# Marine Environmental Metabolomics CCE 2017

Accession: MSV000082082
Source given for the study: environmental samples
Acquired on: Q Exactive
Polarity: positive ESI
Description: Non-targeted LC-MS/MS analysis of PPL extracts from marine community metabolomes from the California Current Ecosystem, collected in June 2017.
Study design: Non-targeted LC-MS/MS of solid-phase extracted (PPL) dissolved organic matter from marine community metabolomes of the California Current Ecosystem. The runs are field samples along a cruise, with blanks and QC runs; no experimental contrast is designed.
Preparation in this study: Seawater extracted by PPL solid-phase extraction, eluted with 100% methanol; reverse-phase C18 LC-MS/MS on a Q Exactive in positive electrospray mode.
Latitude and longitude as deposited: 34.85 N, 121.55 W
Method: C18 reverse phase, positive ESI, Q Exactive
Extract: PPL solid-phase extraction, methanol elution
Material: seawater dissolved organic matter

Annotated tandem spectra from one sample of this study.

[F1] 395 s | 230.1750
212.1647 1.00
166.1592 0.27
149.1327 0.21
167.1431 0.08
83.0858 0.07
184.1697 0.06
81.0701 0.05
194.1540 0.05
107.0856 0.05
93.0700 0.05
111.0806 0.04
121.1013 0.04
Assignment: Ion C12H24NO3+, likely [M+H]+ of C12H23NO3; structure open. Class: Fatty Acyls.
Annotated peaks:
  81.0701 C6H9+
  83.0858 C6H11+
  93.0700 C7H9+
  107.0856 C8H11+
  111.0806 C7H11O+
  121.1013 C9H13+
  149.1327 C11H17+
  166.1592 C11H20N+
  167.1431 C11H19O+
  184.1697 C11H22NO+
  194.1540 C12H20NO+
  212.1647 C12H22NO2+
Candidates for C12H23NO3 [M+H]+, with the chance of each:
  0.21 12-amino-12-oxododecanoic acid, NC(=O)CCCCCCCCCCC(=O)O (in silico)
  0.79 something else

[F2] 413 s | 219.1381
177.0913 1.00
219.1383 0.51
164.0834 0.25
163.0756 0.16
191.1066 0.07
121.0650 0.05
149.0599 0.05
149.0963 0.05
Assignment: Composition C14H19O2+; not identified further.
Annotated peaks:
  121.0650 C8H9O+
  149.0599 C9H9O2+
  149.0963 C10H13O+
  163.0756 C10H11O2+
  164.0834 C10H12O2+•
  177.0913 C11H13O2+
  191.1066 C12H15O2+
  219.1383 precursor
Candidates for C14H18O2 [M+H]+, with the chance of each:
  0.06 2,2,7,7-tetramethyl-3,6-dihydrofuro[3,2-g][1]benzofuran, CC1(C)Cc2ccc3c(c2O1)OC(C)(C)C3
  0.05 3,8-dimethyl-2,3,4,7,8,9-hexahydropyrano[2,3-g]chromene, CC1COc2cc3c(cc2C1)OCC(C)C3
  0.04 2,2-dimethyl-7-(2-methylprop-2-enoxy)-3H-1-benzofuran, C=C(C)COc1cccc2c1OC(C)(C)C2
  0.85 something else

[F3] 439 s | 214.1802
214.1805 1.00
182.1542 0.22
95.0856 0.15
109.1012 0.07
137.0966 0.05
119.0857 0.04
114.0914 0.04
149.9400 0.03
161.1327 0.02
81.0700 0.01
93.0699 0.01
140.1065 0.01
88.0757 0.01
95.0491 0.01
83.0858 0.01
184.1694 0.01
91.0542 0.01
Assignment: Composition C12H24NO2+; not identified further.
Annotated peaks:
  81.0700 C6H9+
  83.0858 C6H11+
  88.0757 C4H10NO+
  91.0542 C7H7+
  93.0699 C7H9+
  95.0491 C6H7O+
  95.0856 C7H11+
  109.1012 C8H13+
  114.0914 C6H12NO+
  119.0857 C9H11+
  137.0966 C9H13O+
  140.1065 C8H14NO+
  161.1327 C12H17+
  182.1542 C11H20NO+
  184.1694 C11H22NO+
  214.1805 precursor

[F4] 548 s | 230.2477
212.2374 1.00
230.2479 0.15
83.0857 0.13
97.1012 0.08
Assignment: Ion C14H32NO+, likely [M+H]+ of C14H31NO; structure open.
Annotated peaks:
  83.0857 C6H11+
  97.1012 C7H13+
  212.2374 C14H30N+
  230.2479 precursor

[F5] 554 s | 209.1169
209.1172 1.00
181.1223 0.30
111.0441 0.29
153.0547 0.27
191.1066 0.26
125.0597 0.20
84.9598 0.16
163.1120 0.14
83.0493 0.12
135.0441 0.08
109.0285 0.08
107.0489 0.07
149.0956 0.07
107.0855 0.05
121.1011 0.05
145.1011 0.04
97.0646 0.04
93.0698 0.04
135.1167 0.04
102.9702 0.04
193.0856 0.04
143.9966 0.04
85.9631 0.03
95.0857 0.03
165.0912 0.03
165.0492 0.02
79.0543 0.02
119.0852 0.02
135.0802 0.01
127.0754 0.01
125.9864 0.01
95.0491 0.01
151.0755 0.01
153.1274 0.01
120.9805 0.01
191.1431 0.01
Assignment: Composition C12H17O3+; not identified further.
Annotated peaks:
  79.0543 C6H7+
  83.0493 C5H7O+
  93.0698 C7H9+
  95.0491 C6H7O+
  95.0857 C7H11+
  97.0646 C6H9O+
  107.0489 C7H7O+
  107.0855 C8H11+
  109.0285 C6H5O2+
  111.0441 C6H7O2+
  119.0852 C9H11+
  121.1011 C9H13+
  125.0597 C7H9O2+
  127.0754 C7H11O2+
  135.0441 C8H7O2+
  135.0802 C9H11O+
  135.1167 C10H15+
  145.1011 C11H13+
  149.0956 C10H13O+
  151.0755 C9H11O2+
  153.0547 C8H9O3+
  153.1274 C10H17O+
  163.1120 C11H15O+
  165.0912 C10H13O2+
  181.1223 C11H17O2+
  191.1066 C12H15O2+
  193.0856 C11H13O3+
  209.1172 precursor

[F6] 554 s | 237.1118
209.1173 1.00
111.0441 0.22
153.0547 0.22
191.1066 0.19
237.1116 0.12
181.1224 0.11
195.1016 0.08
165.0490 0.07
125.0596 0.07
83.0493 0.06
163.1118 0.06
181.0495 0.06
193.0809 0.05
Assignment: Composition C13H17O4+; not identified further.
Annotated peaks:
  83.0493 C5H7O+
  111.0441 C6H7O2+
  125.0596 C7H9O2+
  153.0547 C8H9O3+
  163.1118 C11H15O+
  181.0495 C9H9O4+
  181.1224 C11H17O2+
  191.1066 C12H15O2+
  195.1016 C11H15O3+
  209.1173 C12H17O3+
  237.1116 precursor

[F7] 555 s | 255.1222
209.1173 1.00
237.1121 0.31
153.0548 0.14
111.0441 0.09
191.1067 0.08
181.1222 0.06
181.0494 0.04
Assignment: Composition C13H19O5+; not identified further.
Annotated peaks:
  111.0441 C6H7O2+
  153.0548 C8H9O3+
  181.0494 C9H9O4+
  181.1222 C11H17O2+
  191.1067 C12H15O2+
  209.1173 C12H17O3+
  237.1121 C13H17O4+

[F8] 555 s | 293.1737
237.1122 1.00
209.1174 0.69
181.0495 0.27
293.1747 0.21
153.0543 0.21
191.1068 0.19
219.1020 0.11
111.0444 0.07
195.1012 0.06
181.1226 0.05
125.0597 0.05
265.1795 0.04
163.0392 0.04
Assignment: Composition C17H25O4+; not identified further.
Annotated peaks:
  111.0444 C6H7O2+
  125.0597 C7H9O2+
  153.0543 C8H9O3+
  163.0392 C9H7O3+
  181.0495 C9H9O4+
  181.1226 C11H17O2+
  191.1068 C12H15O2+
  195.1012 C11H15O3+
  209.1174 C12H17O3+
  219.1020 C13H15O3+
  237.1122 C13H17O4+
  265.1795 C16H25O3+
  293.1747 precursor

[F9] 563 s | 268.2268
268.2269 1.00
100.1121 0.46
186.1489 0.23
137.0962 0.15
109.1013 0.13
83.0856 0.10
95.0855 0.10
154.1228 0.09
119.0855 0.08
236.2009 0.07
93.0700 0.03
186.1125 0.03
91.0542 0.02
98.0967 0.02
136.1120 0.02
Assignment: Composition C16H30NO2+; not identified further.
Annotated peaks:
  83.0856 C6H11+
  91.0542 C7H7+
  93.0700 C7H9+
  95.0855 C7H11+
  98.0967 C6H12N+
  100.1121 C6H14N+
  109.1013 C8H13+
  119.0855 C9H11+
  136.1120 C9H14N+
  137.0962 C9H13O+
  154.1228 C9H16NO+
  186.1489 C10H20NO2+
  236.2009 C15H26NO+
  268.2269 precursor

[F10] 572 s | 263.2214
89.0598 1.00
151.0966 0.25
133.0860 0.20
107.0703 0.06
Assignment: Composition C14H31O4+; not identified further. Class: Organooxygen compounds.
Annotated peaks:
  107.0703 C4H11O3+
  151.0966 C6H15O4+

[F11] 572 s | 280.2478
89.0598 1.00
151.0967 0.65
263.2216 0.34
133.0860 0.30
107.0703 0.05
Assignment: Ion C14H34NO4+, likely [M+NH4]+ of C14H30O4; structure open. Class: Organooxygen compounds.
Annotated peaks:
  107.0703 C4H11O3+
  151.0967 C6H15O4+
  263.2216 C14H31O4+
Candidates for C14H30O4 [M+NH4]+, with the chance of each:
  0.43 2-[2-(2-octoxyethoxy)ethoxy]ethanol, CCCCCCCCOCCOCCOCCO
  0.57 something else

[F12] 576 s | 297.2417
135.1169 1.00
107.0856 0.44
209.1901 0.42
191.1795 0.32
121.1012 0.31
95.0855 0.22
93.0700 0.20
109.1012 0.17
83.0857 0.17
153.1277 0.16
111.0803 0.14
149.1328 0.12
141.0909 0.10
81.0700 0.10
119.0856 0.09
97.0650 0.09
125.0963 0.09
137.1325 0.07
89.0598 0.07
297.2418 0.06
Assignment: Composition C18H33O3+; not identified further.
Annotated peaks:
  81.0700 C6H9+
  83.0857 C6H11+
  93.0700 C7H9+
  95.0855 C7H11+
  97.0650 C6H9O+
  107.0856 C8H11+
  109.1012 C8H13+
  111.0803 C7H11O+
  119.0856 C9H11+
  121.1012 C9H13+
  125.0963 C8H13O+
  135.1169 C10H15+
  137.1325 C10H17+
  141.0909 C8H13O2+
  149.1328 C11H17+
  153.1277 C10H17O+
  191.1795 C14H23+
  209.1901 C14H25O+
  297.2418 precursor

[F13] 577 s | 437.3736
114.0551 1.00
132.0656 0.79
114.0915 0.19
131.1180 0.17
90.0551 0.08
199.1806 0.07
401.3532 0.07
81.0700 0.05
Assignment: Tentative composition C26H49N2O3+.
Annotated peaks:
  81.0700 C6H9+
  90.0551 C3H8NO2+
  114.0551 C5H8NO2+
  114.0915 C6H12NO+
  131.1180 C6H15N2O+
  132.0656 C5H10NO3+
  199.1806 C11H23N2O+
  401.3532 C26H45N2O+

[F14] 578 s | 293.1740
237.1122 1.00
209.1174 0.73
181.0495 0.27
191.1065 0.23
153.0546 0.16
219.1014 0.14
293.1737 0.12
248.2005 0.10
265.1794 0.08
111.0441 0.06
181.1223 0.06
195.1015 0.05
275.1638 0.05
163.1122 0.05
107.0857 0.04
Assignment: Composition C17H25O4+; not identified further.
Annotated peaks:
  107.0857 C8H11+
  111.0441 C6H7O2+
  153.0546 C8H9O3+
  163.1122 C11H15O+
  181.0495 C9H9O4+
  181.1223 C11H17O2+
  191.1065 C12H15O2+
  195.1015 C11H15O3+
  209.1174 C12H17O3+
  219.1014 C13H15O3+
  237.1122 C13H17O4+
  265.1794 C16H25O3+
  275.1638 C17H23O3+
  293.1737 precursor

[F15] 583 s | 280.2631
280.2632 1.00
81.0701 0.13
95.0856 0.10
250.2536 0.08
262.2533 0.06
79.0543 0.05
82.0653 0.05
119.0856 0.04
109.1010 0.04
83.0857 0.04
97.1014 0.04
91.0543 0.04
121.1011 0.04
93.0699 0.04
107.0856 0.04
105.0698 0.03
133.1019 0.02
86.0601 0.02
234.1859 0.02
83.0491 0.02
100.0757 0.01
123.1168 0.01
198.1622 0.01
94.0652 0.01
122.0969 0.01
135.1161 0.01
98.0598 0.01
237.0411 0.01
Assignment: Composition C18H34NO+; not identified further.
Annotated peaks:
  79.0543 C6H7+
  81.0701 C6H9+
  82.0653 C5H8N+
  83.0491 C5H7O+
  83.0857 C6H11+
  86.0601 C4H8NO+
  91.0543 C7H7+
  93.0699 C7H9+
  94.0652 C6H8N+
  95.0856 C7H11+
  97.1014 C7H13+
  98.0598 C5H8NO+
  100.0757 C5H10NO+
  105.0698 C8H9+
  107.0856 C8H11+
  109.1010 C8H13+
  119.0856 C9H11+
  121.1011 C9H13+
  122.0969 C8H12N+
  123.1168 C9H15+
  133.1019 C10H13+
  135.1161 C10H15+
  250.2536 C17H32N+
  262.2533 C18H32N+
  280.2632 precursor

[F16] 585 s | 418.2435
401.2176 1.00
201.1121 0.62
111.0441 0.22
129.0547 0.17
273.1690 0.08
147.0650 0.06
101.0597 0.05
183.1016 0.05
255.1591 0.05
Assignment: Composition C20H36NO8+; not identified further. Class: Carboxylic acids and derivatives.
Annotated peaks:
  101.0597 C5H9O2+
  111.0441 C6H7O2+
  129.0547 C6H9O3+
  147.0650 C6H11O4+
  183.1016 C10H15O3+
  201.1121 C10H17O4+
  255.1591 C14H23O4+
  273.1690 C14H25O5+
  401.2176 C20H33O8+

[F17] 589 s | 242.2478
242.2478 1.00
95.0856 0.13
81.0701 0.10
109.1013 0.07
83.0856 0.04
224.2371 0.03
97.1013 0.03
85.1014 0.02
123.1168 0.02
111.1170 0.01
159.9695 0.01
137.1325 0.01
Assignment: Ion C15H32NO+, likely [M+H]+ of C15H31NO; structure open.
Annotated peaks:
  81.0701 C6H9+
  83.0856 C6H11+
  85.1014 C6H13+
  95.0856 C7H11+
  97.1013 C7H13+
  109.1013 C8H13+
  111.1170 C8H15+
  123.1168 C9H15+
  224.2371 C15H30N+
  242.2478 precursor
Candidates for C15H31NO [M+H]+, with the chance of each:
  0.31 2-aminopentadec-4-en-1-ol, CCCCCCCCCCC=CCC(N)CO
  0.20 15-aminopentadecan-2-one, CC(=O)CCCCCCCCCCCCCN
  0.49 something else

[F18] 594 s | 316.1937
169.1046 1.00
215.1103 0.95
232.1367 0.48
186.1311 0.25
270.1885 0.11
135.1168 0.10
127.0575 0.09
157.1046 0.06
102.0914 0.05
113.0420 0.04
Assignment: Ion C16H30NO3S+, likely [M+H]+ of C16H29NO3S; structure open.
Annotated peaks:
  102.0914 C5H12NO+
  113.0420 C6H9S+
  127.0575 C7H11S+
  135.1168 C10H15+
  157.1046 C9H17S+
  169.1046 C10H17S+
  186.1311 C10H20NS+
  215.1103 C11H19O2S+
  232.1367 C11H22NO2S+
  270.1885 C15H28NOS+
